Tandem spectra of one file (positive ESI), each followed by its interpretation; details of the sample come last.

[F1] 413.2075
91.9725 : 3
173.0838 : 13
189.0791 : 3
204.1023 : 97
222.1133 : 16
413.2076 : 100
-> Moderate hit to Reserpiline, COC(=O)C1=COC(C)C2CN3CCc4c([nH]c5cc(OC)c(OC)cc45)C3CC12; C23H28N2O5 as [M+H]+. The formula is firmer than the structure. (Yohimbine alkaloids). Retention time: 6.3 min.
Fragment ions: m/z 413.2076 C23H29N2O5+ precursor; m/z 222.1133 C12H16NO3+ loss of C11H13NO2; m/z 204.1023 C12H14NO2+; m/z 173.0838 C11H11NO+•

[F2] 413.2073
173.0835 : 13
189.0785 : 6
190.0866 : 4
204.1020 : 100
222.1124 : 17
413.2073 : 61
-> Formula C23H28N2O5, ion [M+H]+. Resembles Reserpiline (COC(=O)C1=COC(C)C2CN3CCc4c([nH]c5cc(OC)c(OC)cc45)C3CC12) but not peak for peak; possibly an isomer. Retention time: 6.3 min.
Fragment ions: m/z 413.2073 C23H29N2O5+ precursor; m/z 222.1124 C12H16NO3+ loss of C11H13NO2; m/z 204.1020 C12H14NO2+; m/z 190.0866 C11H12NO2+; m/z 173.0835 C11H11NO+•

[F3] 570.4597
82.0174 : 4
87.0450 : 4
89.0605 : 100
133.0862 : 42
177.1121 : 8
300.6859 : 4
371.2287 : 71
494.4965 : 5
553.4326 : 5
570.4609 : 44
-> Ion C29H64NO9+, likely [M+NH4]+ of C29H60O9; structure open. Class: Organooxygen compounds. Retention time: 6.8 min.
Possible structures for C29H60O9 [M+NH4]+ (probability): CCCCCCCCCCCC(C)OCCOCCOCCOCCOCCOCCOCCOCCO, p=0.26; CCCCCCCCCCCCCOCCOCCOCCOCCOCCOCCOCCOCCO, p=0.14; CCCCCCCCCCC(CC)OCCOCCOCCOCCOCCOCCOCCOCCO (in silico), p=0.04; CCCCCCC(CCCCCC)OCCOCCOCCOCCOCCOCCOCCOCCO (in silico), p=0.03; something else, p=0.53
Fragment ions: m/z 570.4609 C29H64NO9+ precursor; m/z 553.4326 C29H61O9+ loss of NH3; m/z 371.2287 C16H35O9+ loss of C13H29N; m/z 177.1121 C8H17O4+; m/z 133.0862 C6H13O3+; m/z 89.0605 C4H9O2+; m/z 87.0450 C4H7O2+

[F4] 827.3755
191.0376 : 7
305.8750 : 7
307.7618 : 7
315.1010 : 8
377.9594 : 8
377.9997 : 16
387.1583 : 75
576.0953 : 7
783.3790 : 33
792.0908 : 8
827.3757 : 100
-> Unassigned. Retention time: 6.7 min.

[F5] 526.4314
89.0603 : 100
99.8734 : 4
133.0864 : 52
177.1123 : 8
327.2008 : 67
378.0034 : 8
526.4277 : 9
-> Ion C27H60NO8+, likely [M+NH4]+ of C27H56O8; structure open. Class: Organooxygen compounds. Retention time: 6.5 min.
Possible structures for C27H56O8 [M+NH4]+ (probability): CCCCCCCCCCCCCOCCOCCOCCOCCOCCOCCOCCO, p=0.19; CCCCCCCCCCCC(C)OCCOCCOCCOCCOCCOCCOCCO (in silico), p=0.10; something else, p=0.71

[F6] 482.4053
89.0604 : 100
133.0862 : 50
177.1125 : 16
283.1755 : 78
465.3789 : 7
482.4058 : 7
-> Ion C25H56NO7+, likely [M+NH4]+ of C25H52O7; structure open. Retention time: 6.6 min.
Possible structures for C25H52O7 [M+NH4]+ (probability): CCCCCCCCCCCCCOCCOCCOCCOCCOCCOCCO, p=0.28; CCCCCCCCCCCC(C)OCCOCCOCCOCCOCCOCCO (in silico), p=0.06; something else, p=0.66
Fragment ions: m/z 482.4058 C25H56NO7+ precursor; m/z 465.3789 C25H53O7+ loss of NH3; m/z 283.1755 C12H27O7+ loss of C13H29N

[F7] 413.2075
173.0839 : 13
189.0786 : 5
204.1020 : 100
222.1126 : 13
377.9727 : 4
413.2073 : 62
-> Formula C23H28N2O5, ion [M+H]+. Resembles Reserpiline (COC(=O)C1=COC(C)C2CN3CCc4c([nH]c5cc(OC)c(OC)cc45)C3CC12) but not peak for peak; possibly an isomer. Class: Yohimbine alkaloids. Retention time: 6.2 min.
Fragment ions: m/z 413.2073 C23H29N2O5+ precursor; m/z 222.1126 C12H16NO3+ loss of C11H13NO2; m/z 204.1020 C12H14NO2+; m/z 173.0839 C11H11NO+•

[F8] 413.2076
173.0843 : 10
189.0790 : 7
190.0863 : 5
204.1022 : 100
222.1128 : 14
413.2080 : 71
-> Formula C23H28N2O5, ion [M+H]+. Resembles Reserpiline (C1C2C(C(=O)OC)=COC(C)C2CN2CCc3c([nH]c4cc(OC)c(OC)cc34)C12) but not peak for peak; possibly an isomer. (Alkaloids and derivatives / Yohimbine alkaloids). Retention time: 6.5 min.
Fragment ions: m/z 413.2080 C23H29N2O5+ precursor; m/z 222.1128 C12H16NO3+ loss of C11H13NO2; m/z 204.1022 C12H14NO2+; m/z 190.0863 C11H12NO2+; m/z 173.0843 C11H11NO+•

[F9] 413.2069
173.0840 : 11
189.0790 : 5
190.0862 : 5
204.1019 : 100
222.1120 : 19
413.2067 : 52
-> Tentative: Reserpiline (C23H28N2O5, [M+H]+), COC(=O)C1=COC(C)C2CN3CCc4c([nH]c5cc(OC)c(OC)cc45)C3CC12, or a close isomer. Retention time: 6.4 min.
Fragment ions: m/z 413.2067 C23H29N2O5+ precursor; m/z 204.1019 C12H14NO2+; m/z 190.0862 C11H12NO2+; m/z 173.0840 C11H11NO+•

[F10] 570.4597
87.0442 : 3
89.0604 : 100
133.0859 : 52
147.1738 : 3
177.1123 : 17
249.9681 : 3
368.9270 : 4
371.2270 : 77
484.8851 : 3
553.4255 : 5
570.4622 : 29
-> Ion C29H64NO9+, likely [M+NH4]+ of C29H60O9; structure open. Class: Organooxygen compounds. Retention time: 6.6 min.
Possible structures for C29H60O9 [M+NH4]+ (probability): CCCCCCCCCCCC(C)OCCOCCOCCOCCOCCOCCOCCOCCO, p=0.26; CCCCCCCCCCCCCOCCOCCOCCOCCOCCOCCOCCOCCO, p=0.14; CCCCCCCCCCC(CC)OCCOCCOCCOCCOCCOCCOCCOCCO (in silico), p=0.04; CCCCCCC(CCCCCC)OCCOCCOCCOCCOCCOCCOCCOCCO (in silico), p=0.03; something else, p=0.53
Fragment ions: m/z 570.4622 C29H64NO9+ precursor; m/z 177.1123 C8H17O4+; m/z 133.0859 C6H13O3+; m/z 89.0604 C4H9O2+

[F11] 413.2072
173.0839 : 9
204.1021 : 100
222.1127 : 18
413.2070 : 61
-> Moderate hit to Reserpiline, COC(=O)C1=COC(C)C2CN3CCc4c([nH]c5cc(OC)c(OC)cc45)C3CC12; C23H28N2O5 as [M+H]+. The formula is firmer than the structure. (Alkaloids and derivatives > Yohimbine alkaloids). Retention time: 6.4 min.
Fragment ions: m/z 413.2070 C23H29N2O5+ precursor; m/z 222.1127 C12H16NO3+ loss of C11H13NO2; m/z 204.1021 C12H14NO2+

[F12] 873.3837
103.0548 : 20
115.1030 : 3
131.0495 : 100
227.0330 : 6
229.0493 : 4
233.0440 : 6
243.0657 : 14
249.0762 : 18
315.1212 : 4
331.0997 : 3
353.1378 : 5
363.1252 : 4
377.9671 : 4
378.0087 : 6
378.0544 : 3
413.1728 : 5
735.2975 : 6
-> No annotation. Retention time: 6.4 min.

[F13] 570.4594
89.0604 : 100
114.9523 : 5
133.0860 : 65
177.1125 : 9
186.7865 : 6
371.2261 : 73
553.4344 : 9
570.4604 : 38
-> Ion C29H64NO9+, likely [M+NH4]+ of C29H60O9; structure open. Class: Organooxygen compounds. Retention time: 6.5 min.
Possible structures for C29H60O9 [M+NH4]+ (probability): CCCCCCCCCCCC(C)OCCOCCOCCOCCOCCOCCOCCOCCO, p=0.26; CCCCCCCCCCCCCOCCOCCOCCOCCOCCOCCOCCOCCO, p=0.14; CCCCCCCCCCC(CC)OCCOCCOCCOCCOCCOCCOCCOCCO (in silico), p=0.04; CCCCCCC(CCCCCC)OCCOCCOCCOCCOCCOCCOCCOCCO (in silico), p=0.03; something else, p=0.53
Fragment ions: m/z 570.4604 C29H64NO9+ precursor; m/z 553.4344 C29H61O9+ loss of NH3; m/z 177.1125 C8H17O4+; m/z 133.0860 C6H13O3+; m/z 89.0604 C4H9O2+

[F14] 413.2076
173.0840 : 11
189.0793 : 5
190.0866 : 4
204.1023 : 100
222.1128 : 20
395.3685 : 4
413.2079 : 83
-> Level 3: C23H28N2O5 | [M+H]+ | Reserpiline or isomer | COC(=O)C1=COC(C)C2CN3CCc4c([nH]c5cc(OC)c(OC)cc45)C3CC12. (Yohimbine alkaloids). Retention time: 6.8 min.
Fragment ions: m/z 413.2079 C23H29N2O5+ precursor; m/z 222.1128 C12H16NO3+ loss of C11H13NO2; m/z 204.1023 C12H14NO2+; m/z 190.0866 C11H12NO2+; m/z 173.0840 C11H11NO+•

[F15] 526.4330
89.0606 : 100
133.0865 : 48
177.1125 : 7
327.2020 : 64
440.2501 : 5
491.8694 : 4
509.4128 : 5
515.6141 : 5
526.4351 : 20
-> Ion C27H60NO8+, likely [M+NH4]+ of C27H56O8; structure open. Retention time: 6.6 min.
Possible structures for C27H56O8 [M+NH4]+ (probability): CCCCCCCCCCCCCOCCOCCOCCOCCOCCOCCOCCO, p=0.19; CCCCCCCCCCCC(C)OCCOCCOCCOCCOCCOCCOCCO (in silico), p=0.10; something else, p=0.71
Fragment ions: m/z 526.4351 C27H60NO8+ precursor; m/z 327.2020 C14H31O8+ loss of C13H29N

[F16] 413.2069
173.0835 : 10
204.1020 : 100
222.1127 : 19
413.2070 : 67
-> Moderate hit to Reserpiline, COC(=O)C1=COC(C)C2CN3CCc4c([nH]c5cc(OC)c(OC)cc45)C3CC12; C23H28N2O5 as [M+H]+. The formula is firmer than the structure. Retention time: 6.5 min.
Fragment ions: m/z 413.2070 C23H29N2O5+ precursor; m/z 222.1127 C12H16NO3+ loss of C11H13NO2; m/z 204.1020 C12H14NO2+

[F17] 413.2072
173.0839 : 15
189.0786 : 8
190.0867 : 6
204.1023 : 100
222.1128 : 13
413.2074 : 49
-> C23H28N2O5, [M+H]+: Reserpiline or an isomer (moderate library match). O(C)c1cc2[nH]c3c(c2cc1OC)CCN1CC2C(C)OC=C(C(=O)OC)C2CC31. Belongs to Alkaloids and derivatives / Yohimbine alkaloids. Retention time: 6.7 min.
Fragment ions: m/z 413.2074 C23H29N2O5+ precursor; m/z 222.1128 C12H16NO3+ loss of C11H13NO2; m/z 204.1023 C12H14NO2+; m/z 190.0867 C11H12NO2+; m/z 173.0839 C11H11NO+•

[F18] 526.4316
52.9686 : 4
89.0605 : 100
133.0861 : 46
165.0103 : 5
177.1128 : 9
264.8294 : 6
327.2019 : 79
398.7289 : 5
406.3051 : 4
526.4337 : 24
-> Ion C27H60NO8+, likely [M+NH4]+ of C27H56O8; structure open. Class: Organooxygen compounds. Retention time: 6.5 min.
Possible structures for C27H56O8 [M+NH4]+ (probability): CCCCCCCCCCCCCOCCOCCOCCOCCOCCOCCOCCO, p=0.19; CCCCCCCCCCCC(C)OCCOCCOCCOCCOCCOCCOCCO (in silico), p=0.10; something else, p=0.71
Fragment ions: m/z 526.4337 C27H60NO8+ precursor; m/z 327.2019 C14H31O8+ loss of C13H29N

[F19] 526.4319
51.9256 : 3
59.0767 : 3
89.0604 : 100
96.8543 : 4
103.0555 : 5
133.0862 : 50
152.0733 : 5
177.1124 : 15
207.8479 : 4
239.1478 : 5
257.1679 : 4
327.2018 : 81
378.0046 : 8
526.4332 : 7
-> Ion C27H60NO8+, likely [M+NH4]+ of C27H56O8; structure open. Class: Organooxygen compounds. Retention time: 6.6 min.
Possible structures for C27H56O8 [M+NH4]+ (probability): CCCCCCCCCCCCCOCCOCCOCCOCCOCCOCCOCCO, p=0.19; CCCCCCCCCCCC(C)OCCOCCOCCOCCOCCOCCOCCO (in silico), p=0.10; something else, p=0.71
Fragment ions: m/z 526.4332 C27H60NO8+ precursor; m/z 327.2018 C14H31O8+ loss of C13H29N; m/z 103.0555 C8H7+

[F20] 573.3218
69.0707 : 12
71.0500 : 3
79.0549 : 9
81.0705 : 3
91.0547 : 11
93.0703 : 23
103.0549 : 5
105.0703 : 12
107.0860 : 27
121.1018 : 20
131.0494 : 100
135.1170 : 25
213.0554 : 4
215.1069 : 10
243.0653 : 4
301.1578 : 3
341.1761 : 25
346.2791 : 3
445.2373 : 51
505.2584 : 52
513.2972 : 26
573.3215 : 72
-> The ion is C36H45O6+. Retention time: 6.3 min.
Fragment ions: m/z 573.3215 C36H45O6+ precursor; m/z 505.2584 C31H37O6+ loss of C5H8; m/z 445.2373 C29H33O4+ loss of C7H12O2; m/z 341.1761 C21H25O4+; m/z 243.0653 C14H11O4+; m/z 215.1069 C14H15O2+; m/z 135.1170 C10H15+; m/z 131.0494 C9H7O+; m/z 121.1018 C9H13+; m/z 107.0860 C8H11+; m/z 105.0703 C8H9+; m/z 103.0549 C8H7+; m/z 93.0703 C7H9+; m/z 91.0547 C7H7+; m/z 79.0549 C6H7+; m/z 69.0707 C5H9+

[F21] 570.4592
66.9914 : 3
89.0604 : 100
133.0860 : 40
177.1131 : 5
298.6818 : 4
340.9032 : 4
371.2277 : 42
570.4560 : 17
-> Ion C29H64NO9+, likely [M+NH4]+ of C29H60O9; structure open. Class: Organooxygen compounds. Retention time: 6.7 min.
Possible structures for C29H60O9 [M+NH4]+ (probability): CCCCCCCCCCCC(C)OCCOCCOCCOCCOCCOCCOCCOCCO, p=0.26; CCCCCCCCCCCCCOCCOCCOCCOCCOCCOCCOCCOCCO, p=0.14; CCCCCCCCCCC(CC)OCCOCCOCCOCCOCCOCCOCCOCCO (in silico), p=0.04; CCCCCCC(CCCCCC)OCCOCCOCCOCCOCCOCCOCCOCCO (in silico), p=0.03; something else, p=0.53
Fragment ions: m/z 570.4560 C29H64NO9+ precursor; m/z 371.2277 C16H35O9+ loss of C13H29N; m/z 177.1131 C8H17O4+; m/z 133.0860 C6H13O3+; m/z 89.0604 C4H9O2+

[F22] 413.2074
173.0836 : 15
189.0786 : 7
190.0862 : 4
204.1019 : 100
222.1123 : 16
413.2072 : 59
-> [M+H]+ of C23H28N2O5. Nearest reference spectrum Reserpiline, COC(=O)C1=COC(C)C2CN3CCc4c([nH]c5cc(OC)c(OC)cc45)C3CC12; the fit is partial, so an isomer is as likely. Belongs to Alkaloids and derivatives > Yohimbine alkaloids. Retention time: 6.5 min.
Fragment ions: m/z 413.2072 C23H29N2O5+ precursor; m/z 204.1019 C12H14NO2+; m/z 190.0862 C11H12NO2+; m/z 173.0836 C11H11NO+•

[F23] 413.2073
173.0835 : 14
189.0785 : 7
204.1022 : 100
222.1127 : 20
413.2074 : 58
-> Tentative: Reserpiline (C23H28N2O5, [M+H]+), C1C2C(C(=O)OC)=COC(C)C2CN2CCc3c([nH]c4cc(OC)c(OC)cc34)C12, or a close isomer. Retention time: 6.6 min.
Fragment ions: m/z 413.2074 C23H29N2O5+ precursor; m/z 222.1127 C12H16NO3+ loss of C11H13NO2; m/z 204.1022 C12H14NO2+; m/z 173.0835 C11H11NO+•

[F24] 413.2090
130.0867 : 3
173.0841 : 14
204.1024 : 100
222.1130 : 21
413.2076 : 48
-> C23H28N2O5, [M+H]+: Reserpiline or an isomer (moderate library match). COC(=O)C1=COC(C)C2CN3CCc4c([nH]c5cc(OC)c(OC)cc45)C3CC12. Class: Yohimbine alkaloids. Retention time: 6.6 min.
Fragment ions: m/z 413.2076 C23H29N2O5+ precursor; m/z 222.1130 C12H16NO3+ loss of C11H13NO2; m/z 204.1024 C12H14NO2+; m/z 173.0841 C11H11NO+•

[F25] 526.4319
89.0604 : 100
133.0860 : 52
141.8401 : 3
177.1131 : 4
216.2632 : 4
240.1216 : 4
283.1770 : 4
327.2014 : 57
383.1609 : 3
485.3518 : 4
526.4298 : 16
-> Ion C27H60NO8+, likely [M+NH4]+ of C27H56O8; structure open. Class: Organooxygen compounds. Retention time: 6.8 min.
Possible structures for C27H56O8 [M+NH4]+ (probability): CCCCCCCCCCCCCOCCOCCOCCOCCOCCOCCOCCO, p=0.19; CCCCCCCCCCCC(C)OCCOCCOCCOCCOCCOCCOCCO (in silico), p=0.10; something else, p=0.71
Fragment ions: m/z 526.4298 C27H60NO8+ precursor; m/z 327.2014 C14H31O8+ loss of C13H29N; m/z 283.1770 C12H27O7+

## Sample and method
Source: Secamone ligustrifolia
MS platform: Q Exactive
Material: leaves
Method: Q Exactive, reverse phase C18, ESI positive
Extract: ethyl acetate (100%)
Title: sdiv ecometabolomics toydataset
